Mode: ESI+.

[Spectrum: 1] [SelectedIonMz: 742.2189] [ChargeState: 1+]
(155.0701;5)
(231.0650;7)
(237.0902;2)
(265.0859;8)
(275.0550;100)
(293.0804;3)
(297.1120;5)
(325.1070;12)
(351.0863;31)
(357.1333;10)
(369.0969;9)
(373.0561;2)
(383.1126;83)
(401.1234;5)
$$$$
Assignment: Fragments: 383.1126 C21H19O7+, 369.0969 C20H17O7+, 357.1333 C20H21O6+, 351.0863 C20H15O6+, 325.1070 C19H17O5+, 275.0550 C14H11O6+. Ion formula probably C32H40NO19+. Confidence 0.75. Elutes at 4.6 min.

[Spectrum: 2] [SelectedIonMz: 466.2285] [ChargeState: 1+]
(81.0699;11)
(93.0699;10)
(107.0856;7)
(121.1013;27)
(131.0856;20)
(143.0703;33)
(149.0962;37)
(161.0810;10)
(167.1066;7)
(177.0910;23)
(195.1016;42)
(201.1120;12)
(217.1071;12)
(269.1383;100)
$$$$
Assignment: Main product ions: 269.1383 C14H21O5+, 195.1016 C11H15O3+, 149.0962 C10H13O+. Ion C20H36NO11+, likely [M+NH4]+ of C20H32O11; structure open. Confidence 0.97. Elutes at 4.8 min.

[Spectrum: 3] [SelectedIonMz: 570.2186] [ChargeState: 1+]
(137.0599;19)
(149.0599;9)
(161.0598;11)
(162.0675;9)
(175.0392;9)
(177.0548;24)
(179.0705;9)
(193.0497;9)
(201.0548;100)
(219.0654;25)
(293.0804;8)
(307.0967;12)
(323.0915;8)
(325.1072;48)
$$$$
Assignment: Main product ions: 307.0967 C19H15O4+, 219.0654 C12H11O4+, 201.0548 C12H9O3+, 177.0548 C10H9O3+, 161.0598 C10H9O2+, 137.0599 C8H9O2+. Ion C26H36NO13+, likely [M+NH4]+ of C26H32O13; structure open. Confidence 0.99. Elutes at 4.5 min.
Candidates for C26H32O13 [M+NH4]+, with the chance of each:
  COc1cc(C=CC(=O)O)ccc1OC(CO)C(O)c1ccc(OC2OC(CO)C(O)C(O)C2O)c(OC)c1, p=0.08
  COc1cc(C(OC2OC(CO)C(O)C(O)C2O)C(CO)Oc2ccc(C=CC(=O)O)cc2OC)ccc1O (in silico), p=0.05
  other, p=0.87

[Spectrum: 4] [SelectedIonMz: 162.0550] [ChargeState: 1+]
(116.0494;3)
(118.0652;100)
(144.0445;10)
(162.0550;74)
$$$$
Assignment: Peaks explained: 144.0445 C9H6NO+, 118.0652 C8H8N+, 116.0494 C8H6N+. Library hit: Indole-3-carboxylic acid; C9H7NO2; [M+H]+; OC(=O)c1c[nH]c2ccccc12. Class: Organoheterocyclic compounds > Indoles and derivatives. Elutes at 4.5 min.

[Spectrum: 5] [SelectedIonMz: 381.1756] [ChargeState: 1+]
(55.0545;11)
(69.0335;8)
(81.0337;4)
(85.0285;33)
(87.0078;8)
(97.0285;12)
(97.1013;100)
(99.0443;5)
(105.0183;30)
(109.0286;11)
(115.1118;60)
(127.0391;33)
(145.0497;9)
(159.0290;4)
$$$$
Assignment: Assigned ions: 127.0391 C6H7O3+, 115.1118 C7H15O+, 97.1013 C7H13+, 85.0285 C4H5O2+. Ion C16H29O10+, likely [M+H]+ of C16H28O10; structure open. Class: Fatty Acyls. Confidence 0.99. Elutes at 4.4 min.

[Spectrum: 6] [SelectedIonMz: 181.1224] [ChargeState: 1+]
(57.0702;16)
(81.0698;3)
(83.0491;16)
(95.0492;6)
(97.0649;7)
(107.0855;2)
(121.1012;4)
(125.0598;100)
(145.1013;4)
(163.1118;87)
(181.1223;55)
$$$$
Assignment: Peaks explained: 163.1118 C11H15O+, 125.0598 C7H9O2+, 83.0491 C5H7O+, 57.0702 C4H9+. Ion C11H17O2+, likely [M+H]+ of C11H16O2; structure open. Confidence 0.95. Elutes at 4.7 min.
Candidates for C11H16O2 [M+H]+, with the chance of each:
  3-methyl-1-(7-oxabicyclo[2.2.1]heptan-2-yl)but-2-en-1-one, CC(C)=CC(=O)C1CC2CCC1O2, p=0.10
  2,2-dimethyl-5,6,7,8-tetrahydro-3H-chromen-4-one, CC1(C)CC(=O)C2=C(CCCC2)O1, p=0.06
  CC(C)=CC(=O)CC1CCCC1=O (in silico), p=0.03
  other, p=0.81

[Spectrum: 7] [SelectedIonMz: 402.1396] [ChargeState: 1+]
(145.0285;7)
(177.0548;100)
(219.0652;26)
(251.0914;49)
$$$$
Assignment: Ion C17H24NO10+, likely [M+NH4]+ of C17H20O10; structure open. Class: Cinnamic acids and derivatives. Confidence 0.89. Elutes at 4.7 min.

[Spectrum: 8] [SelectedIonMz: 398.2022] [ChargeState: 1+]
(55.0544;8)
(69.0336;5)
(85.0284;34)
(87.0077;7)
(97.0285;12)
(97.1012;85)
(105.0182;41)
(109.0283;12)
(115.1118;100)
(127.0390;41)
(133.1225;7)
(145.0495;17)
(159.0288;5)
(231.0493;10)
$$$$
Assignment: Ion C16H32NO10+, likely [M+NH4]+ of C16H28O10; structure open. Class: Fatty Acyls. Confidence 0.99. Elutes at 4.5 min.

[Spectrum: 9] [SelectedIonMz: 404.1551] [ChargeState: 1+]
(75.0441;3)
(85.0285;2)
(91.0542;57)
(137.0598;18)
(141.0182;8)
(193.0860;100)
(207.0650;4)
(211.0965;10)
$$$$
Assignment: Ion C17H26NO10+, likely [M+NH4]+ of C17H22O10; structure open. Class: Organooxygen compounds. Confidence 1.00. Elutes at 4.8 min.
Candidates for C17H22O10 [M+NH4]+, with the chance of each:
  O=C(Cc1ccccc1)OCC(CO)OC1OC(C(=O)O)C(O)C(O)C1O (in silico), p=0.07
  O=C(Cc1ccccc1)OCC(O)COC1OC(C(=O)O)C(O)C(O)C1O (in silico), p=0.04
  other, p=0.89

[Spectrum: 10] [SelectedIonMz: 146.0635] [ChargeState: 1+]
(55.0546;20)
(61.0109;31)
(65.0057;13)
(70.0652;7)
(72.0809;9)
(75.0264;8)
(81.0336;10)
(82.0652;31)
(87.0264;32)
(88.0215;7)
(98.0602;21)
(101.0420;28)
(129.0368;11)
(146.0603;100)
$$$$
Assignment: Unassigned. Elutes at 4.7 min.

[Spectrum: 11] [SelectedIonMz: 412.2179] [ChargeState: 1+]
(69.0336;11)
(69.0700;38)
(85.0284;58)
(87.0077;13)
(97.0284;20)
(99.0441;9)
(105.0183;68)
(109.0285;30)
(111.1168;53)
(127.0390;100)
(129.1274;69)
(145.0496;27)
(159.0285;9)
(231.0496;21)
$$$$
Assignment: Main product ions: 129.1274 C8H17O+, 127.0390 C6H7O3+, 111.1168 C8H15+, 105.0183 C3H5O4+, 85.0284 C4H5O2+, 69.0700 C5H9+. Ion C17H34NO10+, likely [M+NH4]+ of C17H30O10; structure open. Class: Fatty Acyls. Confidence 0.99. Elutes at 4.9 min.

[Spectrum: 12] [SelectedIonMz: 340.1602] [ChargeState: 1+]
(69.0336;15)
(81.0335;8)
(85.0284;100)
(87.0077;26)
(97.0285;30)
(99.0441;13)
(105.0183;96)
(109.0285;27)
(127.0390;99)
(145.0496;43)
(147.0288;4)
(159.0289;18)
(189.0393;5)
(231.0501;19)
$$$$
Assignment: Peaks explained: 145.0496 C6H9O4+, 127.0390 C6H7O3+, 109.0285 C6H5O2+, 105.0183 C3H5O4+, 97.0285 C5H5O2+, 85.0284 C4H5O2+. Ion C13H26NO9+, likely [M+NH4]+ of C13H22O9; structure open. Confidence 0.99. Elutes at 4.4 min.
Candidates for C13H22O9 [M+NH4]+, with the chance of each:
  CCCCOC1OC(COC(=O)CC(=O)O)C(O)C(O)C1O (in silico), p=0.11
  CC(C)COC1OC(COC(=O)CC(=O)O)C(O)C(O)C1O (in silico), p=0.03
  other, p=0.86

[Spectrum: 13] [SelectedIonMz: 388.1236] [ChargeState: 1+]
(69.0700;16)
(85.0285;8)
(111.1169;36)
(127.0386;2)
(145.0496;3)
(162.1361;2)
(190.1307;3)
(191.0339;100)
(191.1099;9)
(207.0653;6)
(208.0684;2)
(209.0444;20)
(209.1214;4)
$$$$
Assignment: Fragments: 209.0444 C10H9O5+, 191.0339 C10H7O4+, 111.1169 C8H15+, 69.0700 C5H9+. Ion C16H22NO10+, likely [M+NH4]+ of C16H18O10; structure open. Confidence 0.99. Elutes at 4.5 min.

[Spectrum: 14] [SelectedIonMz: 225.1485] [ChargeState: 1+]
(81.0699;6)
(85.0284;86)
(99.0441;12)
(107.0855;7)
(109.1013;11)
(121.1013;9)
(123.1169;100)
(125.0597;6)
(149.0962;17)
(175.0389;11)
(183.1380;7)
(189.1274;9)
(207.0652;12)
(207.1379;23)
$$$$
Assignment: Main product ions: 123.1169 C9H15+, 85.0284 C4H5O2+. Composition C13H21O3+; not identified further. Confidence 1.00. Elutes at 4.8 min.

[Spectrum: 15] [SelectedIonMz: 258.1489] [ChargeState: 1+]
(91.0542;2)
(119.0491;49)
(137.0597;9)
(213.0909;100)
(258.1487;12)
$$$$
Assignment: Assigned ions: 213.0909 C14H13O2+, 137.0597 C8H9O2+, 119.0491 C8H7O+. Composition C16H20NO2+; not identified further. Class: Benzene and substituted derivatives. Confidence 1.00. Elutes at 4.7 min.

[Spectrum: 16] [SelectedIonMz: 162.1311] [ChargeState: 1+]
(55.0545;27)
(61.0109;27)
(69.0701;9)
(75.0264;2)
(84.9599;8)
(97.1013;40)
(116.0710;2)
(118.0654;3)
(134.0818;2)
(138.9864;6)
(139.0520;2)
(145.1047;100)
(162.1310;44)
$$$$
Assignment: Assigned ions: 145.1047 C8H17S+, 97.1013 C7H13+, 61.0109 C2H5S+, 55.0545 C4H7+. Composition C8H20NS+; not identified further. Class: Thioethers. Confidence 1.00. Elutes at 4.7 min.

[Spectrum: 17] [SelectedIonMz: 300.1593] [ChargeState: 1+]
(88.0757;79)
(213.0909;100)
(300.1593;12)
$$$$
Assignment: Peaks explained: 213.0909 C14H13O2+, 88.0757 C4H10NO+. Ion C18H22NO3+, likely [M+H]+ of C18H21NO3; structure open. Class: Benzene and substituted derivatives. Confidence 0.99. Elutes at 4.7 min.

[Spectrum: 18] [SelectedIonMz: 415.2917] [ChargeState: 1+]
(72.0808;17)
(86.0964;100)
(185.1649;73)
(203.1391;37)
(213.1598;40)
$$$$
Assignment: Peaks explained: 213.1598 C11H21N2O2+, 203.1391 C9H19N2O3+, 185.1649 C10H21N2O+, 86.0964 C5H12N+, 72.0808 C4H10N+. Ion C20H39N4O5+, likely [M+H]+ of C20H38N4O5; structure open. Class: Polypeptides. Confidence 0.99. Elutes at 4.5 min.

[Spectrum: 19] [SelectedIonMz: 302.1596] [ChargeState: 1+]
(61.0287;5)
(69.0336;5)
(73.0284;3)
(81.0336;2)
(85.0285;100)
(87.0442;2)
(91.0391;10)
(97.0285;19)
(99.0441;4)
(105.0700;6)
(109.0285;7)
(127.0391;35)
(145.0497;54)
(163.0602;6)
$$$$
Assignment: Main product ions: 145.0497 C6H9O4+, 127.0391 C6H7O3+, 85.0285 C4H5O2+. Putatively Phenylethyl 2-Glucoside (C14H20O6, [M+NH4]+): OCC1OC(OCCc2ccccc2)C(O)C(O)C1O No standard was run, so an isomer is possible. (Organooxygen compounds). Elutes at 4.7 min.

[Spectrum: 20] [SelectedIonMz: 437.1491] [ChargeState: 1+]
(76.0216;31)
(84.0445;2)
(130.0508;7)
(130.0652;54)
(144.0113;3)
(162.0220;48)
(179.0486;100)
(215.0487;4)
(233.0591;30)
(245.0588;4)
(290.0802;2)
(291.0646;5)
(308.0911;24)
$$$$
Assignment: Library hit: c1[nH]c2ccccc2c1CNC(CCC(=O)NC(CS)C(=O)NCC(=O)O)C(=O)O; C19H24N4O6S; [M+H]+. Elutes at 4.9 min.

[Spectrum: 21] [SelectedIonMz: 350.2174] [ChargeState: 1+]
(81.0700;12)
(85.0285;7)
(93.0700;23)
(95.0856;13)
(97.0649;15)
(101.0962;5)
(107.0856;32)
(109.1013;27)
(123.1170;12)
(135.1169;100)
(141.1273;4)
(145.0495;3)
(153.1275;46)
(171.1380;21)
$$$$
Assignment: Peaks explained: 153.1275 C10H17O+, 135.1169 C10H15+. Ion C16H32NO7+, likely [M+NH4]+ of C16H28O7; structure open. Confidence 0.99. Elutes at 4.6 min.

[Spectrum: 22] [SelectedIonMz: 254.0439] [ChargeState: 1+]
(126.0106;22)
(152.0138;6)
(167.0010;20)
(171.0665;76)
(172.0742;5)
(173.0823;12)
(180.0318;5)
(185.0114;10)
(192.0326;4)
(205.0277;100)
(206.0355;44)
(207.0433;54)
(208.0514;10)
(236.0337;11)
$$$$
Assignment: Main product ions: 236.0337 C9H7ClN5O+, 180.0318 C8H7ClN3+, 173.0823 C9H9N4+, 171.0665 C9H7N4+, 126.0106 C6H5ClN+. Imidacloprid-olefin, C9H8ClN5O2, [M+H]+, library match (level 2). SMILES O=[N+]([O-])Nc1nccn1Cc1ccc(Cl)nc1. Elutes at 4.6 min.

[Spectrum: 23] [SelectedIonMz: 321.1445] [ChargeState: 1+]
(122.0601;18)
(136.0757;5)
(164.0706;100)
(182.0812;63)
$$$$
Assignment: Fragment formulas: 182.0812 C9H12NO3+, 164.0706 C9H10NO2+. Composition C16H21N2O5+; not identified further. Confidence 0.98. Elutes at 4.8 min.

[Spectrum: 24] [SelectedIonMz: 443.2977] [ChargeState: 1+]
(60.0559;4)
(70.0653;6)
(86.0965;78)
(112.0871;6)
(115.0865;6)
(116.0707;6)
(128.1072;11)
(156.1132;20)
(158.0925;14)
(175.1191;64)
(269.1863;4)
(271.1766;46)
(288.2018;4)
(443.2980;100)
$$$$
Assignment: Fragment formulas: 271.1766 C12H23N4O3+, 175.1191 C6H15N4O2+, 86.0965 C5H12N+. Ion C20H39N6O5+, likely [M+H]+ of C20H38N6O5; structure open. Confidence 0.98. Elutes at 4.4 min.
Candidates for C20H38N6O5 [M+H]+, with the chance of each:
  Leupeptin acid, CC(=O)NC(CC(C)C)C(=O)NC(CC(C)C)C(=O)NC(CCCN=C(N)N)C(=O)O, p=0.30
  other, p=0.70

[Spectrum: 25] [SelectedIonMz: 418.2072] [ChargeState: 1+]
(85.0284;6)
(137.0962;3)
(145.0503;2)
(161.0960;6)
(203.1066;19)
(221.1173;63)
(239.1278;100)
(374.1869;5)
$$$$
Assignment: Main product ions: 239.1278 C13H19O4+, 221.1173 C13H17O3+, 203.1066 C13H15O2+, 161.0960 C11H13O+, 85.0284 C4H5O2+. Ion C19H32NO9+, likely [M+NH4]+ of C19H28O9; structure open. Confidence 0.99. Elutes at 4.9 min.
Candidates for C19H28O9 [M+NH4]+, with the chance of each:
  CC(=O)C=CC12OC1(C)C(=O)C(OC1OC(CO)C(O)C(O)C1O)CC2(C)C, p=0.21
  Hexose +, CC1=CC(=O)CC(C)(C)C1(O)C=CC(=O)COC1OC(CO)C(O)C(O)C1O, p=0.08
  CC(=O)C=CC12OC1(C)C(OC1OC(CO)C(O)C(O)C1O)C(=O)CC2(C)C (in silico), p=0.06
  other, p=0.65

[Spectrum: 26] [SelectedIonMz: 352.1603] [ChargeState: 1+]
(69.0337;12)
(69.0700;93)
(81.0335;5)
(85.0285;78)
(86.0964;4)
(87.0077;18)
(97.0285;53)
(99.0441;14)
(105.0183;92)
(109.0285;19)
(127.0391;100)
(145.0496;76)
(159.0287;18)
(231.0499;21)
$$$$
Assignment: Assigned ions: 145.0496 C6H9O4+, 127.0391 C6H7O3+, 105.0183 C3H5O4+, 97.0285 C5H5O2+, 85.0285 C4H5O2+, 69.0700 C5H9+. Ion C14H26NO9+, likely [M+NH4]+ of C14H22O9; structure open. Confidence 0.99. Elutes at 4.6 min.
Candidates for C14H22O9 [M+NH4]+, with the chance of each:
  CC(C)=CCOC1OC(COC(=O)CC(=O)O)C(O)C(O)C1O (in silico), p=0.10
  C=CC(C)(C)OC1OC(COC(=O)CC(=O)O)C(O)C(O)C1O (in silico), p=0.04
  other, p=0.86

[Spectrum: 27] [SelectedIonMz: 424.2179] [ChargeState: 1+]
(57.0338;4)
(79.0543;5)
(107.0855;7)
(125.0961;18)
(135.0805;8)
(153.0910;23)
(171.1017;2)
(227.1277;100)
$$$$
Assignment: Fragments: 227.1277 C12H19O4+, 153.0910 C9H13O2+. Ion C18H34NO10+, likely [M+NH4]+ of C18H30O10; structure open. Confidence 0.98. Elutes at 4.5 min.

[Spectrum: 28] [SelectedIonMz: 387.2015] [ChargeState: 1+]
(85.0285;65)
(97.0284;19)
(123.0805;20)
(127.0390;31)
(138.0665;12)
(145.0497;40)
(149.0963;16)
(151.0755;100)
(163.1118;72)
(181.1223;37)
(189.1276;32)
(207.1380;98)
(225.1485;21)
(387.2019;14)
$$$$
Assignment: Peaks explained: 207.1380 C13H19O2+, 163.1118 C11H15O+, 151.0755 C9H11O2+, 85.0285 C4H5O2+. Composition C19H31O8+; not identified further. Confidence 0.98. Elutes at 4.8 min.

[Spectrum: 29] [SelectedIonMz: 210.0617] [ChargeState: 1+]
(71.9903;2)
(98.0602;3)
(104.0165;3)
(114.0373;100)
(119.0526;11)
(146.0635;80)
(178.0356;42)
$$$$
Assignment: Assigned ions: 178.0356 C6H12NOS2+, 146.0635 C6H12NOS+, 114.0373 C5H8NS+. Ion C7H16NO2S2+, likely [M+H]+ of C7H15NO2S2; structure open. Confidence 0.95. Elutes at 4.3 min.

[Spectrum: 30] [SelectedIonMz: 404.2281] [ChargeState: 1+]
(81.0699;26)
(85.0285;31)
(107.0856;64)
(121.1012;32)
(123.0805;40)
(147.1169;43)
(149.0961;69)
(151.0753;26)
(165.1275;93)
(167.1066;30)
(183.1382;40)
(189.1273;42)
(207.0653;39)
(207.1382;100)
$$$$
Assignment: Peaks explained: 207.1382 C13H19O2+, 165.1275 C11H17O+, 149.0961 C10H13O+. Ion C19H34NO8+, likely [M+NH4]+ of C19H30O8; structure open. Confidence 0.99. Elutes at 4.7 min.

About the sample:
Species: Arabidopsis thaliana
Acquired on: Q Exactive
Genotype: tt4-2 mutant expressing kava SPS2
Dataset: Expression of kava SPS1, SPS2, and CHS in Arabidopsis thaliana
